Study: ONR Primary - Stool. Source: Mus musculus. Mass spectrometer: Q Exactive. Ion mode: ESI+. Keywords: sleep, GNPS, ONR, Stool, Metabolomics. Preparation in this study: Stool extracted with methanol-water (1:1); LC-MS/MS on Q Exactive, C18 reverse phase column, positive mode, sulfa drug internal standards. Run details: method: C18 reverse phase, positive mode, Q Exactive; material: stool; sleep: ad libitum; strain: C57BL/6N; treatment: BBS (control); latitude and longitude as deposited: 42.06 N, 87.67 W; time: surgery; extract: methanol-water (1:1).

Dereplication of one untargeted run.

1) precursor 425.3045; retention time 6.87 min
425.304:999[C28H41O3+ precursor] 217.158:77[C15H21O+] 203.143:40[C14H19O+] 201.164:12[C15H21+] 189.164:16[C14H21+] 189.127:47[C13H17O+] 175.112:44[C12H15O+] 161.133:17[C12H17+] 149.132:14[C11H17+] 149.096:146[C10H13O+] 145.101:14[C11H13+] 135.117:13[C10H15+] 121.101:33[C9H13+] 119.085:18[C9H11+] 109.101:36[C8H13+] 107.085:33[C8H11+] 95.085:46[C7H11+] 81.070:29[C6H9+]
-> Ion formula C28H41O3+; adduct and structure open.

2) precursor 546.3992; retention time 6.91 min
529.371:79[C29H53O8+] 403.234:91[C20H35O8+] 335.257:46 291.231:277[C19H31O2+] 247.206:244[C17H27O+] 209.117:77[C12H17O3+] 177.112:132 165.091:220[C10H13O2+] 147.080:108[C10H11O+] 133.086:639 121.065:336[C8H9O+] 104.107:55 93.070:53[C7H9+] 89.060:999 87.044:105[C4H7O2+] 85.101:208[C6H13+] 71.086:360[C5H11+] 57.070:137[C4H9+]
-> Ion formula C29H56NO8+; adduct and structure open. Likely class: Benzene and substituted derivatives.

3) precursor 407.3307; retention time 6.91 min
407.329:999[C29H43O+ precursor] 199.148:263[C15H19+] 189.164:256[C14H21+] 177.163:233[C13H21+] 173.132:335[C13H17+] 161.133:225[C12H17+] 159.117:342[C12H15+] 149.133:235[C11H17+] 147.117:260[C11H15+] 145.101:239[C11H13+] 133.101:241[C10H13+] 121.101:292[C9H13+] 119.086:337[C9H11+] 109.101:298[C8H13+] 107.086:251[C8H11+] 105.070:227[C8H9+] 95.085:362[C7H11+] 81.070:254[C6H9+]
-> Ion formula C29H43O+; adduct and structure open.

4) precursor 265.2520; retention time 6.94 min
265.252:999[C18H33O+ precursor] 247.242:463[C18H31+] 149.133:283[C11H17+] 135.117:359[C10H15+] 123.117:172[C9H15+] 121.101:369[C9H13+] 111.117:202[C8H15+] 109.101:420[C8H13+] 107.086:183[C8H11+] 97.101:497[C7H13+] 95.085:576[C7H11+] 93.070:176[C7H9+] 83.086:554[C6H11+] 81.070:511[C6H9+] 69.070:608[C5H9+] 67.055:258[C5H7+] 57.070:205[C4H9+] 55.055:258[C4H7+]
-> Ion formula C18H33O+; adduct and structure open. Likely class: Fatty Acyls.

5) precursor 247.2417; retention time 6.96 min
247.242:999[C18H31+ precursor] 191.179:125[C14H23+] 177.164:200[C13H21+] 163.148:257[C12H19+] 149.132:383[C11H17+] 135.117:531[C10H15+] 123.117:107[C9H15+] 121.101:563[C9H13+] 109.101:237[C8H13+] 107.085:350[C8H11+] 97.101:69[C7H13+] 95.085:385[C7H11+] 93.070:356[C7H9+] 83.086:102[C6H11+] 81.070:367[C6H9+] 79.054:152[C6H7+] 69.070:145[C5H9+] 67.055:218[C5H7+]
-> Ion formula C18H31+; adduct and structure open.

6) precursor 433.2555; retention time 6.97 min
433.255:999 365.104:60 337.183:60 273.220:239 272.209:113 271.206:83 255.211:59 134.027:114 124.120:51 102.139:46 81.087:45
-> Unassigned.

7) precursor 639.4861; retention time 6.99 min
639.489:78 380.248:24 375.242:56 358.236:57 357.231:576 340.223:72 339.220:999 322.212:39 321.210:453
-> No annotation.

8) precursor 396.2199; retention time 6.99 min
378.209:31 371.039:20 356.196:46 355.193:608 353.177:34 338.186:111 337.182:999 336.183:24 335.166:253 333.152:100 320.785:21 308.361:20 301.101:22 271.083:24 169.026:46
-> No annotation.

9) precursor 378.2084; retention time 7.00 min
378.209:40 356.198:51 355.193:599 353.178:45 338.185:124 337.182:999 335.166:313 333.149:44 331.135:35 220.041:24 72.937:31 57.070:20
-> Not annotated.

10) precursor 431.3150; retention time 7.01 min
431.316:117[C27H43O4+ precursor] 413.303:206[C27H41O3+] 413.117:32 355.264:40 295.134:37 283.261:36 272.208:59 271.205:999[C19H27O+] 253.195:194[C19H25+] 166.155:29 161.133:165[C12H17+] 147.117:31 113.060:42[C6H9O2+] 98.968:27 95.086:51[C7H11+] 85.065:45[C5H9O+] 69.070:32 67.054:33
-> Ion formula C27H43O4+; adduct and structure open. Likely class: Steroids and steroid derivatives.

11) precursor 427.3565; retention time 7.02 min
427.358:620[C29H47O2+ precursor] 409.347:348[C29H45O+] 203.180:465[C15H23+] 191.180:297[C14H23+] 189.164:437[C14H21+] 177.164:326[C13H21+] 175.148:319[C13H19+] 161.132:345[C12H17+] 149.132:314[C11H17+] 147.117:334[C11H15+] 135.117:383[C10H15+] 133.101:451[C10H13+] 121.101:539[C9H13+] 119.086:352[C9H11+] 109.101:807[C8H13+] 107.085:437[C8H11+] 95.086:999[C7H11+] 81.070:561[C6H9+]
-> Ion formula C29H47O2+; adduct and structure open.

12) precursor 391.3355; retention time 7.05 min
391.334:999[C29H43+ precursor] 241.195:192[C18H25+] 215.180:66[C16H23+] 201.164:102[C15H21+] 199.149:182[C15H19+] 189.164:67[C14H21+] 173.133:73[C13H17+] 159.117:81[C12H15+] 147.117:93[C11H15+] 145.101:105[C11H13+] 135.117:81[C10H15+] 133.102:87[C10H13+] 121.101:68[C9H13+] 119.086:95[C9H11+] 109.102:214[C8H13+] 107.086:75[C8H11+] 95.086:210[C7H11+] 81.070:90[C6H9+]
-> Ion formula C29H43+; adduct and structure open. This ion alone may not settle the call.

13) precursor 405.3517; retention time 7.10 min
405.351:999[C30H45+ precursor] 281.226:156[C21H29+] 227.179:123[C17H23+] 215.179:124[C16H23+] 213.164:120[C16H21+] 203.180:123[C15H23+] 201.163:327[C15H21+] 187.148:189[C14H19+] 159.116:223[C12H15+] 149.132:118[C11H17+] 135.117:137[C10H15+] 133.101:222[C10H13+] 121.101:152[C9H13+] 119.085:129[C9H11+] 109.101:324[C8H13+] 107.085:141[C8H11+] 95.086:244[C7H11+] 81.070:123[C6H9+]
-> Ion formula C30H45+; adduct and structure open.

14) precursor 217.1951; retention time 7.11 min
217.195:999[C16H25+ precursor] 199.148:41 175.149:140[C13H19+] 161.133:402[C12H17+] 147.117:261[C11H15+] 135.116:71[C10H15+] 133.101:194[C10H13+] 123.116:155[C9H15+] 121.101:227[C9H13+] 119.086:256[C9H11+] 109.101:260[C8H13+] 107.085:159[C8H11+] 105.070:157[C8H9+] 95.086:251[C7H11+] 93.070:76[C7H9+] 81.070:139[C6H9+] 69.070:75[C5H9+] 67.054:70[C5H7+]
-> Ion formula C16H25+; adduct and structure open.

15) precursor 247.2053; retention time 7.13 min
247.205:455[C17H27O+ precursor] 229.195:999[C17H25+] 189.163:164[C14H21+] 187.148:40 173.133:120[C13H17+] 159.117:92[C12H15+] 149.132:38 145.101:41[C11H13+] 135.117:97[C10H15+] 133.101:124[C10H13+] 131.086:31 124.087:217 121.101:155[C9H13+] 119.085:78[C9H11+] 109.101:34 107.086:103[C8H11+] 95.086:116[C7H11+] 81.070:84[C6H9+]
-> Ion formula C17H27O+; adduct and structure open.
Candidates for C17H26O [M+H]+, with the chance of each: 0.13 CC(=O)CC1(C)C2CC3(CC=C2C)C(C)CCC13; 0.03 CCC=CCC=CCC=CCC=CCCC(C)=O (in silico); 0.84 none of these

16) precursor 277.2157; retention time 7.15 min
277.215:999[C18H29O2+ precursor] 259.206:65[C18H27O+] 163.148:49[C12H19+] 149.133:240[C11H17+] 147.117:187[C11H15+] 135.117:533[C10H15+] 133.101:85[C10H13+] 121.101:704[C9H13+] 119.086:72[C9H11+] 109.101:70[C8H13+] 107.085:280[C8H11+] 95.085:233[C7H11+] 93.070:459[C7H9+] 91.054:49[C7H7+] 81.070:375[C6H9+] 79.054:254[C6H7+] 69.070:142[C5H9+] 67.055:346[C5H7+]
-> Ion formula C18H29O2+; adduct and structure open. Likely class: Fatty Acyls.

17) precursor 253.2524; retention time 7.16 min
253.252:192[C17H33O+ precursor] 235.241:75[C17H31+] 141.127:589[C9H17O+] 137.132:68[C10H17+] 123.117:367[C9H15+] 111.117:72[C8H15+] 109.101:290[C8H13+] 97.101:143[C7H13+] 95.085:312[C7H11+] 85.065:49[C5H9O+] 83.086:142[C6H11+] 81.070:655[C6H9+] 73.065:87[C4H9O+] 71.086:999[C5H11+] 69.070:152[C5H9+] 67.055:285[C5H7+] 57.070:864[C4H9+] 55.055:113[C4H7+]
-> Ion formula C17H33O+; adduct and structure open. Likely class: Fatty Acyls.

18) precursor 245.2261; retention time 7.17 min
245.226:999[C18H29+ precursor] 189.164:121[C14H21+] 175.148:207[C13H19+] 163.148:145[C12H19+] 161.132:300[C12H17+] 149.133:117[C11H17+] 147.117:361[C11H15+] 133.101:592[C10H13+] 121.101:195[C9H13+] 119.086:344[C9H11+] 107.086:157[C8H11+] 105.070:272[C8H9+] 95.086:228[C7H11+] 93.070:147[C7H9+] 91.054:373[C7H7+] 81.070:230[C6H9+] 79.055:109[C6H7+] 67.055:156[C5H7+]
-> Ion formula C18H29+; adduct and structure open.

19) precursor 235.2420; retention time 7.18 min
235.242:251[C17H31+ precursor] 160.976:35 137.132:83[C10H17+] 123.117:527[C9H15+] 109.101:884[C8H13+] 97.101:42[C7H13+] 95.085:970[C7H11+] 83.085:159[C6H11+] 81.070:999[C6H9+] 69.070:81[C5H9+] 67.055:581[C5H7+] 67.025:30 62.978:26 59.002:28 57.070:48[C4H9+] 55.055:49[C4H7+]
-> Ion formula C17H31+; adduct and structure open.
Candidates, with the chance of each: 0.09 heptadeca-8,10-dien-7-ol, CCCCCCC=CC=CC(O)CCCCCC as [M+H-H2O]+; 0.09 heptadeca-9,11-dien-8-ol, CCCCCC=CC=CC(O)CCCCCCC as [M+H-H2O]+; 0.09 heptadeca-7,9-dien-6-ol, CCCCCCCC=CC=CC(O)CCCCC as [M+H-H2O]+; 0.08 3Z,6Z,9Z-Heptadecatriene, CCC=CCC=CCC=CCCCCCCC as [M+H]+; 0.65 none of these

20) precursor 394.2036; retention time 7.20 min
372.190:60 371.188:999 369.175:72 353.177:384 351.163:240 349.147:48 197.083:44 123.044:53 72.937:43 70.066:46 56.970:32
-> No confident match or formula.

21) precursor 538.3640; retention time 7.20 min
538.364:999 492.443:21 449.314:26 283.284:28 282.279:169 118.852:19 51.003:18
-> No confident match or formula.

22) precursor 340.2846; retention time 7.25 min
340.284:999[C20H38NO3+ precursor] 298.274:207[C18H36NO2+] 280.264:69[C18H34NO+] 263.237:97[C18H31O+] 245.225:30 142.159:36[C9H20N+] 123.148:29 123.117:44[C9H15+] 109.101:114[C8H13+] 97.101:125[C7H13+] 95.085:114[C7H11+] 83.086:124[C6H11+] 81.070:52[C6H9+] 69.070:167[C5H9+] 67.054:36[C5H7+] 60.045:315[C2H6NO+] 57.070:35[C4H9+] 55.055:31[C4H7+]
-> Ion formula C20H38NO3+; adduct and structure open.

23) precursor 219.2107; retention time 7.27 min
219.209:803[C16H27+ precursor] 201.163:333 163.148:398[C12H19+] 161.133:421[C12H17+] 159.117:192 154.974:189 149.133:595[C11H17+] 135.117:935[C10H15+] 121.101:999[C9H13+] 119.085:185[C9H11+] 109.101:300[C8H13+] 107.085:608[C8H11+] 95.086:507[C7H11+] 93.070:538[C7H9+] 81.070:474[C6H9+] 79.054:312[C6H7+] 69.070:332[C5H9+] 67.054:170[C5H7+]
-> Ion formula C16H27+; adduct and structure open.

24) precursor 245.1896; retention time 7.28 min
245.190:999[C17H25O+ precursor] 227.179:756[C17H23+] 187.149:195[C14H19+] 185.133:58[C14H17+] 171.117:150[C13H15+] 161.133:68[C12H17+] 159.118:49 157.101:49[C12H13+] 151.112:62[C10H15O+] 149.133:609[C11H17+] 133.102:204[C10H13+] 107.086:141[C8H11+] 105.070:60[C8H9+] 97.065:640[C6H9O+] 95.086:180[C7H11+] 93.070:571[C7H9+] 91.054:57[C7H7+] 81.070:50[C6H9+]
-> Ion formula C17H25O+; adduct and structure open.

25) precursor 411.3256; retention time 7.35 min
411.325:999[C28H43O2+ precursor] 368.271:16[C25H36O2+•] 217.159:95[C15H21O+] 203.143:125[C14H19O+] 189.164:20[C14H21+] 189.128:25[C13H17O+] 175.148:15[C13H19+] 175.112:29[C12H15O+] 161.132:14[C12H17+] 147.117:21[C11H15+] 133.101:15[C10H13+] 121.101:23[C9H13+] 119.086:20[C9H11+] 109.101:31[C8H13+] 107.086:22[C8H11+] 105.070:15[C8H9+] 95.085:36[C7H11+] 81.070:17[C6H9+]
-> Ion formula C28H43O2+; adduct and structure open.

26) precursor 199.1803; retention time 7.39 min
199.181:268[C11H23N2O+ precursor] 191.932:48 158.986:49 158.154:74[C9H20NO+] 135.970:59 134.972:81 117.960:286 116.961:94 115.964:89 100.076:411[C5H10NO+] 91.054:260[C7H7+] 81.069:46[C6H9+] 74.097:999[C4H12N+]
-> Likely formula C11H22N2O ([M+H]+, ion C11H23N2O+). Likely class: Organic carbonic acids and derivatives.
Candidates for C11H22N2O [M+H]+, with the chance of each: 0.38 3-cyclohexyl-1,1-diethylurea, CCN(CC)C(=O)NC1CCCCC1; 0.62 none of these

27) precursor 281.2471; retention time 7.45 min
281.247:372[C18H33O2+ precursor] 263.236:479[C18H31O+] 149.132:456[C11H17+] 135.117:437[C10H15+] 133.101:329[C10H13+] 123.117:325[C9H15+] 121.101:536[C9H13+] 109.101:575[C8H13+] 107.086:378[C8H11+] 97.101:806[C7H13+] 95.085:999[C7H11+] 93.070:312[C7H9+] 83.085:864[C6H11+] 81.070:903[C6H9+] 69.070:882[C5H9+] 67.055:472[C5H7+] 57.070:295[C4H9+] 55.055:362[C4H7+]
-> Ion formula C18H33O2+; adduct and structure open.

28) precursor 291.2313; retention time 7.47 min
291.231:999[C19H31O2+ precursor] 241.197:96 171.117:105 163.148:286[C12H19+] 149.133:623[C11H17+] 147.117:125[C11H15+] 135.117:788[C10H15+] 121.101:502[C9H13+] 119.086:105[C9H11+] 109.102:97[C8H13+] 107.085:508[C8H11+] 105.070:126[C8H9+] 95.086:297[C7H11+] 93.070:568[C7H9+] 81.070:397[C6H9+] 79.055:409[C6H7+] 67.055:143[C5H7+] 55.055:115[C4H7+]
-> Ion formula C19H31O2+; adduct and structure open.

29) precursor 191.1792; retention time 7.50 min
191.179:999[C14H23+ precursor] 168.946:72 149.132:151[C11H17+] 141.975:36 135.117:458[C10H15+] 133.064:76 123.117:57[C9H15+] 121.101:572[C9H13+] 109.101:261[C8H13+] 107.085:231[C8H11+] 97.101:70[C7H13+] 95.085:345[C7H11+] 93.070:200[C7H9+] 83.086:64[C6H11+] 81.070:66[C6H9+] 69.070:159[C5H9+]
-> Ion formula C14H23+; adduct and structure open.
